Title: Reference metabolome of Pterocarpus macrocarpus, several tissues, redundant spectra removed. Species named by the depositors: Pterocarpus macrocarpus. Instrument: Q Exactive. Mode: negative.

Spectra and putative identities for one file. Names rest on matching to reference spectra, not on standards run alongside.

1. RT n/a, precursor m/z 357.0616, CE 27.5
121.0295=999 = C7H5O2-,
122.0328=51,
181.0657=69 = C13H9O-,
225.0555=56 = C14H9O3-,
313.0716=83,
357.0614=310 = C18H13O8- precursor
ID: Ion C18H13O8-, likely [M-H]- of C18H14O8; structure open.
Ranked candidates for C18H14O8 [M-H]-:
- 4-[2-(4-carboxybenzoyl)oxyethoxycarbonyl]benzoic acid, O=C(O)c1ccc(C(=O)OCCOC(=O)c2ccc(C(=O)O)cc2)cc1, p=0.30
- 3-[2-(3-carboxybenzoyl)oxyethoxycarbonyl]benzoic acid, O=C(O)c1cccc(C(=O)OCCOC(=O)c2cccc(C(=O)O)c2)c1, p=0.05
- not listed, p=0.65

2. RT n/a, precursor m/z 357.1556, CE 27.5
57.0344=78 = C3H5O-,
59.0137=74 = C2H3O2-,
75.0087=83 = C2H3O3-,
83.0138=48 = C4H3O2-,
111.0089=118 = C5H3O3-,
111.0815=77 = C7H11O-,
129.0195=122 = C5H5O4-,
147.0300=154 = C5H7O5-,
165.1285=822 = C11H17O-,
166.1319=53,
183.1389=999 = C11H19O2-,
184.1430=74,
209.1185=104 = C12H17O3-,
227.1288=815 = C12H19O4-,
228.1317=80,
357.1559=96 = C17H25O8- precursor
ID: Ion C17H25O8-, likely [M-H]- of C17H26O8; structure open.

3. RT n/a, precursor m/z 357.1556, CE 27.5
57.0344=78 = C3H5O-,
59.0137=74 = C2H3O2-,
75.0087=83 = C2H3O3-,
83.0138=48 = C4H3O2-,
111.0089=118 = C5H3O3-,
111.0815=77 = C7H11O-,
129.0195=122 = C5H5O4-,
147.0300=154 = C5H7O5-,
165.1285=822 = C11H17O-,
166.1319=53,
183.1389=999 = C11H19O2-,
184.1430=74,
209.1185=104 = C12H17O3-,
227.1288=815 = C12H19O4-,
228.1317=80,
357.1559=96 = C17H25O8- precursor
ID: Ion C17H25O8-, likely [M-H]- of C17H26O8; structure open.

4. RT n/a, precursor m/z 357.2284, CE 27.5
57.0346=117 = C3H5O-,
59.0138=506 = C2H3O2-,
61.9884=100,
81.0348=181 = C5H5O-,
83.0138=336 = C4H3O2-,
97.0659=110 = C6H9O-,
121.0295=559 = C7H5O2-,
125.0970=619 = C8H13O-,
135.0459=165 = C8H7O2-,
155.1067=117,
163.1130=189 = C11H15O-,
191.1086=478 = C12H15O2-,
209.1183=570 = C12H17O3-,
211.1334=147,
223.1353=166 = C13H19O3-,
226.1209=437 = C12H18O4-•,
241.1445=999 = C13H21O4-,
289.1813=115 = C18H25O3- (CH8O3 lost)
ID: Ion C19H33O6-, likely [M-H]- of C19H34O6; structure open.

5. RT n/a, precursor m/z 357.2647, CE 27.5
57.0346=10 = C3H5O-,
59.0138=16 = C2H3O2-,
71.0139=8 = C3H3O2-,
93.0711=26 = C7H9-,
97.0662=13 = C6H9O-,
109.0296=21 = C6H5O2-,
121.0299=46 = C7H5O2-,
122.0331=9,
135.0455=10 = C8H7O2-,
187.0766=10,
227.1653=143 = C13H23O3-,
228.1693=14,
297.2430=20,
313.1819=9,
327.2540=155 = C19H35O4- (CH2O lost),
328.2581=20,
339.2542=25 = C20H35O4- (H2O lost),
357.2647=999 = C20H37O5- precursor
ID: Composition C20H37O5-; not identified further.

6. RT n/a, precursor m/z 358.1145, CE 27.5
59.0138=95 = C2H3O2-,
108.0819=999 = C7H10N-,
135.0454=56 = C8H7O2-,
147.0326=80,
149.0093=50 = C4H5O6-,
152.0717=741 = C8H10NO2-,
166.0872=187 = C9H12NO2-,
175.0400=94 = C10H7O3-,
190.0638=89,
191.0711=65 = C11H11O3-,
194.0820=93 = C10H12NO3-,
196.0615=581 = C9H10NO4-,
205.0867=58 = C12H13O3-,
238.0723=92 = C11H12NO5-,
241.1440=61,
243.0777=105,
298.0932=60 = C13H16NO7- (C2H4O2 lost),
358.1095=61
ID: Ion C15H20NO9-, likely [M-H]- of C15H21NO9; structure open.

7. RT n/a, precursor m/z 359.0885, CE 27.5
147.0329=485 = C8H5NO2-•,
163.0402=126 = C9H7O3-,
175.0400=328 = C10H7O3-,
176.0477=124 = C10H8O3-•,
180.0429=144 = C9H8O4-•,
189.0555=108 = C11H9O3-,
190.0635=316 = C11H10O3-•,
191.0713=257 = C11H11O3-,
193.0507=129 = C10H9O4-,
205.0869=248,
208.0740=152 = C11H12O4-•,
227.0462=266 = C12H7N2O3-,
241.1442=124,
243.0773=576 = C13H11N2O3-,
255.0774=184 = C14H11N2O3-,
271.1085=137,
315.0993=117 = C16H15N2O5- (CO2 lost),
359.0881=999 = C17H15N2O7- precursor
ID: Ion C17H15N2O7-, likely [M-H]- of C17H16N2O7; structure open.

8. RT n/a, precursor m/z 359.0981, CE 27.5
61.9884=45,
72.9931=339 = C2HO3-,
109.0296=42 = C6H5O2-,
123.0453=176 = C7H7O2-,
134.0383=47,
135.0453=999 = C8H7O2-,
136.0487=54,
151.0398=44 = C8H7O3-,
153.0558=63 = C8H9O3-,
179.0350=335 = C9H7O4-,
197.0455=440 = C9H9O5-,
359.0990=291 = C15H19O10- precursor
ID: Ion C15H19O10-, likely [M-H]- of C15H20O10; structure open.

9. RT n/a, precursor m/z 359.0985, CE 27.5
59.0137=40 = C2H3O2-,
72.9931=776 = C2HO3-,
123.0453=273 = C7H7O2-,
135.0453=508 = C8H7O2-,
179.0350=483 = C9H7O4-,
197.0455=999 = C9H9O5-,
198.0490=53,
359.0981=829 = C15H19O10- precursor
ID: Ion C15H19O10-, likely [M-H]- of C15H20O10; structure open.

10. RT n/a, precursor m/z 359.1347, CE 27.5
59.0138=203 = C2H3O2-,
87.0088=137 = C3H3O3-,
103.0038=50 = C3H3O4-,
149.0091=110 = C4H5O6-,
165.1284=189 = C11H17O-,
183.1389=711 = C11H19O2-,
184.1428=57,
227.1289=999 = C12H19O4-,
228.1322=92
ID: Ion C16H23O9-, likely [M-H]- of C16H24O9; structure open. Likely class: Carboxylic acids and derivatives.

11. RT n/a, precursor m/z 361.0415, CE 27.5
59.0139=370 = C2H3O2-,
72.9932=338 = C2HO3-,
87.0088=447 = C3H3O3-,
93.0347=183 = C6H5O-,
103.0038=135 = C3H3O4-,
119.0503=464 = C8H7O-,
121.0297=353 = C7H5O2-,
123.0454=306 = C7H7O2-,
124.0168=117 = C6H4O3-•,
133.0298=115 = C8H5O2-,
137.0245=163 = C7H5O3-,
139.0403=217 = C7H7O3-,
149.0092=999 = C4H5O6-,
149.0244=326 = C8H5O3-,
151.0403=166 = C8H7O3-,
163.0402=547 = C9H7O3-,
167.0350=297 = C8H7O4-,
195.0298=114 = C9H7O5-
ID: Formula only (level 4): C13H14O12, [M-H]-.

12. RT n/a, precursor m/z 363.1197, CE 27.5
59.0138=140 = C2H3O2-,
71.0138=74 = C3H3O2-,
82.0298=337 = C4H4NO-,
83.0139=44 = C4H3O2-,
89.0245=47 = C3H5O3-,
101.0246=55 = C4H5O3-,
122.0610=42 = C7H8NO-,
136.0405=314 = C7H6NO2-,
164.0354=424 = C8H6NO3-,
194.0458=256 = C9H8NO4-,
195.0536=71,
196.0614=273 = C9H10NO4-,
244.0983=67 = C14H14NO3-,
287.1037=999 = C15H15N2O4- (C2H4O3 lost),
288.1080=101,
331.0935=400 = C16H15N2O6- (CH4O lost),
332.0972=40,
363.1191=79 = C17H19N2O7- precursor
ID: Ion C17H19N2O7-, likely [M-H]- of C17H20N2O7; structure open.

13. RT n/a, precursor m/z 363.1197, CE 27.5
59.0138=140 = C2H3O2-,
71.0138=74 = C3H3O2-,
82.0298=337 = C4H4NO-,
83.0139=44 = C4H3O2-,
89.0245=47 = C3H5O3-,
101.0246=55 = C4H5O3-,
122.0610=42 = C7H8NO-,
136.0405=314 = C7H6NO2-,
164.0354=424 = C8H6NO3-,
194.0458=256 = C9H8NO4-,
195.0536=71,
196.0614=273 = C9H10NO4-,
244.0983=67 = C14H14NO3-,
287.1037=999 = C15H15N2O4- (C2H4O3 lost),
288.1080=101,
331.0935=400 = C16H15N2O6- (CH4O lost),
332.0972=40,
363.1191=79 = C17H19N2O7- precursor
ID: Ion C17H19N2O7-, likely [M-H]- of C17H20N2O7; structure open.

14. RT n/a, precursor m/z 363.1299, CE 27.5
59.0138=999 = C2H3O2-,
61.9882=64,
71.0138=490 = C3H3O2-,
73.0293=99 = C3H5O2-,
85.0295=149 = C4H5O2-,
89.0245=360 = C3H5O3-,
97.0659=162 = C6H9O-,
101.0244=306 = C4H5O3-,
113.0245=149 = C5H5O3-,
119.0349=114 = C4H7O4-,
119.0503=83 = C8H7O-,
123.0455=98 = C7H7O2-,
139.0766=425 = C8H11O2-,
141.0558=136 = C7H9O3-,
161.0455=83 = C6H9O5-,
201.0763=102,
303.1086=106,
363.1297=972 = C15H23O10- precursor
ID: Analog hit: Shanzhiside | CC1(O)CC(O)C2C(C(=O)O)=COC(OC3OC(CO)C(O)C(O)C3O)C21 | [M-H]- | delta -27.9949 | -CO. (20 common, 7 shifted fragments) So [M-H]- of C15H24O10. Treat the relationship as a lead only.

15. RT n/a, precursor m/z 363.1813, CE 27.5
57.0345=142 = C3H5O-,
95.0502=31 = C6H7O-,
107.0502=37 = C7H7O-,
109.0660=27 = C7H9O-,
135.0815=28 = C9H11O-,
159.0813=40 = C11H11O-,
161.0970=24 = C11H13O-,
177.1283=46 = C12H17O-,
189.1285=53 = C13H17O-,
191.1442=125 = C13H19O-,
205.1597=103 = C14H21O-,
217.1597=40 = C15H21O-,
247.2065=21 = C17H27O-,
257.1906=41,
259.1699=98,
275.2016=82 = C18H27O2- (C2O4 lost),
319.1909=37,
363.1811=999 = C20H27O6- precursor
ID: Ion C20H27O6-, likely [M-H]- of C20H28O6; structure open.

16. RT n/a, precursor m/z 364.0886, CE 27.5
59.0138=242 = C2H3O2-,
61.9883=999,
71.0139=93 = C3H3O2-,
89.0245=60 = C3H5O3-,
101.0245=69 = C4H5O3-,
146.0824=117 = C6H12NO3-,
277.1219=58
ID: The ion is best explained as C13H18NO11-.

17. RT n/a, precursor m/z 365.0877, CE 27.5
158.0374=148 = C10H6O2-•,
159.0452=63 = C10H7O2-,
202.0271=999 = C11H6O4-•,
203.0314=97,
365.0876=444 = C17H17O9- precursor
ID: [M-H]-, C17H18O9, O=C(O)c1cc(OC2OC(CO)C(O)C(O)C2O)c2ccccc2c1O, 1-hydroxy-4-[(2S,3R,4S,5S,6R)-3,4,5-trihydroxy-6-(hydroxymethyl)oxan-2-yl]oxynaphthalene-2-carboxylic acid [level 2] Stereochemistry is not determined. Class: Organooxygen compounds.

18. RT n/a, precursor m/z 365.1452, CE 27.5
55.0188=70,
59.0138=790 = C2H3O2-,
71.0138=999 = C3H3O2-,
73.0295=391 = C3H5O2-,
83.0139=167 = C4H3O2-,
85.0295=428 = C4H5O2-,
87.0087=81 = C3H3O3-,
89.0245=292 = C3H5O3-,
95.0139=82 = C5H3O2-,
99.0088=181 = C4H3O3-,
101.0245=683 = C4H5O3-,
113.0246=413 = C5H5O3-,
131.0351=69 = C5H7O4-,
159.0300=74 = C6H7O5-,
161.0457=363 = C6H9O5-,
233.1030=940 = C10H17O6-,
234.1062=78,
365.1449=821 = C15H25O10- precursor
ID: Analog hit: 1-Octen-3-yl primeveroside | C=CC(CCCCC)OC1OC(COC2OCC(O)C(O)C2O)C(O)C(O)C1O | [M-H]- | delta -56.0626 | -C4H8. (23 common, 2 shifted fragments) Formula C15H26O10, [M-H]-.

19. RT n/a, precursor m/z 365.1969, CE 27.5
57.0345=38 = C3H5O-,
69.0346=85 = C4H5O-,
71.0502=31 = C4H7O-,
109.0660=25 = C7H9O-,
191.1443=74 = C13H19O-,
205.1601=26 = C14H21O-,
207.1757=36 = C14H23O-,
243.1743=24,
247.2069=22 = C17H27O-,
249.2220=31,
257.1902=21,
259.2066=99 = C18H27O-,
261.1855=22,
275.2009=46,
277.2178=54 = C18H29O2- (C2O4 lost),
321.2071=207 = C19H29O4- (CO2 lost),
322.2109=31,
365.1968=999 = C20H29O6- precursor
ID: Composition C20H29O6-; not identified further.

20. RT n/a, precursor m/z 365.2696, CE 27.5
165.1284=29 = C11H17O-,
181.1229=16 = C11H17O2-,
199.1340=306 = C11H19O3-,
200.1377=18,
347.2589=36,
365.2695=999 = C22H37O4- precursor
ID: Composition C22H37O4-; not identified further.

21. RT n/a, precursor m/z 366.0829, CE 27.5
160.0404=999 = C9H6NO2-,
161.0439=64,
204.0301=44 = C10H6NO4-,
366.0829=170 = C16H16NO9- precursor
ID: Ion C16H16NO9-, likely [M-H]- of C16H17NO9; structure open.
Ranked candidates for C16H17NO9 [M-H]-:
- Xanthurenate-8-O-glucoside, O=C(O)c1cc(O)c2cccc(OC3OC(CO)C(O)C(O)C3O)c2n1, p=0.35
- Zeanoside B, O=C(O)c1cc(=O)[nH]c2c(OC3OC(CO)C(O)C(O)C3O)cccc12, p=0.16
- O=C(O)c1cc(OC2OC(CO)C(O)C(O)C2O)nc2c(O)cccc12 (in silico), p=0.03
- not listed, p=0.46

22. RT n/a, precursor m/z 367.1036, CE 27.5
59.0138=118 = C2H3O2-,
119.0503=999 = C8H7O-,
120.0537=50,
145.0298=42 = C9H5O2-,
149.0093=110 = C4H5O6-,
163.0401=700 = C9H7O3-,
164.0435=41,
367.1023=57 = C17H19O9- precursor
ID: Ion C17H19O9-, likely [M-H]- of C17H20O9; structure open. Likely class: Organooxygen compounds.

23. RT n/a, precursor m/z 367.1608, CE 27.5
59.0138=712 = C2H3O2-,
71.0138=526 = C3H3O2-,
73.0295=323 = C3H5O2-,
83.0139=110 = C4H3O2-,
85.0296=288 = C4H5O2-,
87.0087=84 = C3H3O3-,
89.0245=110 = C3H5O3-,
99.0089=135 = C4H3O3-,
101.0245=623 = C4H5O3-,
113.0246=211 = C5H5O3-,
119.0503=185 = C8H7O-,
159.0301=47 = C6H7O5-,
161.0457=238 = C6H9O5-,
163.0400=136 = C9H7O3-,
173.0609=53 = C11H9O2-,
235.1187=999 = C10H19O6-,
236.1228=74,
367.1608=752 = C15H27O10- precursor
ID: Composition C15H27O10-; not identified further.

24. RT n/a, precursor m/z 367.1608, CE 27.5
59.0138=467 = C2H3O2-,
71.0139=566 = C3H3O2-,
73.0295=272 = C3H5O2-,
83.0140=134 = C4H3O2-,
85.0295=303 = C4H5O2-,
87.0088=133 = C3H3O3-,
89.0245=173 = C3H5O3-,
99.0088=128 = C4H3O3-,
101.0245=599 = C4H5O3-,
113.0245=223 = C5H5O3-,
119.0502=94 = C8H7O-,
161.0458=233 = C6H9O5-,
163.0400=79 = C9H7O3-,
173.0606=148 = C11H9O2-,
217.0869=72 = C13H13O3-,
235.1187=999 = C10H19O6-,
236.1218=76,
367.1605=772 = C15H27O10- precursor
ID: Composition C15H27O10-; not identified further.

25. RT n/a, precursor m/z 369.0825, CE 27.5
59.0138=547 = C2H3O2-,
87.0088=262 = C3H3O3-,
103.0038=255 = C3H3O4-,
130.9987=148 = C4H3O5-,
133.0659=85 = C9H9O-,
237.0767=999 = C12H13O5-,
238.0799=108
ID: Ion C16H17O10-, likely [M-H]- of C16H18O10; structure open.

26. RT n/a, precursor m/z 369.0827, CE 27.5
59.0138=999 = C2H3O2-,
72.9932=45 = C2HO3-,
87.0088=334 = C3H3O3-,
103.0038=558 = C3H3O4-,
112.9881=52 = C4HO4-,
130.9987=202 = C4H3O5-,
237.0768=282 = C12H13O5-
ID: Composition C16H17O10-; not identified further.

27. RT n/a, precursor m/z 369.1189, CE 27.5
59.0138=76 = C2H3O2-,
87.0088=100 = C3H3O3-,
121.0297=75 = C7H5O2-,
149.0244=723 = C8H5O3-,
150.0323=839 = C8H6O3-•,
151.0356=40,
164.0479=214 = C9H8O3-•,
165.0557=999 = C9H9O3-,
166.0589=70,
369.1218=40 = C17H21O9- precursor
ID: Ion C17H21O9-, likely [M-H]- of C17H22O9; structure open.
Ranked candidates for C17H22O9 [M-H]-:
- COc1cc(C=COC2OC(COC(C)=O)C(O)C(O)C2O)ccc1O (in silico), p=0.13
- not listed, p=0.87

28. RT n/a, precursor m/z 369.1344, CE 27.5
109.0293=51 = C6H5O2-,
137.0246=70 = C7H5O3-,
147.0453=78 = C9H7O2-,
159.0450=50 = C10H7O2-,
161.0245=72 = C9H5O3-,
213.0555=48 = C13H9O3-,
227.0718=44 = C14H11O3-,
239.0714=43 = C15H11O3-,
241.0503=85 = C14H9O4-,
255.0663=175 = C15H11O4-,
267.0667=42 = C16H11O4-,
269.0455=186 = C15H9O5-,
283.0614=438 = C16H11O5- (C5H10O lost),
284.0688=999 = C16H12O5-•,
285.0721=126,
299.0926=386 = C17H15O5- (C4H6O lost),
354.1112=214 = C20H18O6-•,
369.1343=866 = C21H21O6- precursor
ID: Ion C21H21O6-, likely [M-H]- of C21H22O6; structure open.

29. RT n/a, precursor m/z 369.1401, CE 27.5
55.0187=81 = C3H3O-,
59.0138=577 = C2H3O2-,
61.9883=346,
71.0138=795 = C3H3O2-,
73.0295=327 = C3H5O2-,
83.0139=149 = C4H3O2-,
85.0296=358 = C4H5O2-,
87.0088=67 = C3H3O3-,
89.0245=293 = C3H5O3-,
99.0088=190 = C4H3O3-,
101.0245=848 = C4H5O3-,
113.0245=294 = C5H5O3-,
125.0246=70 = C6H5O3-,
159.0293=71,
161.0456=438 = C6H9O5-,
207.0876=121 = C8H15O6-,
237.0979=883 = C9H17O7-,
369.1400=999 = C14H25O11- precursor
ID: Composition C14H25O11-; not identified further.
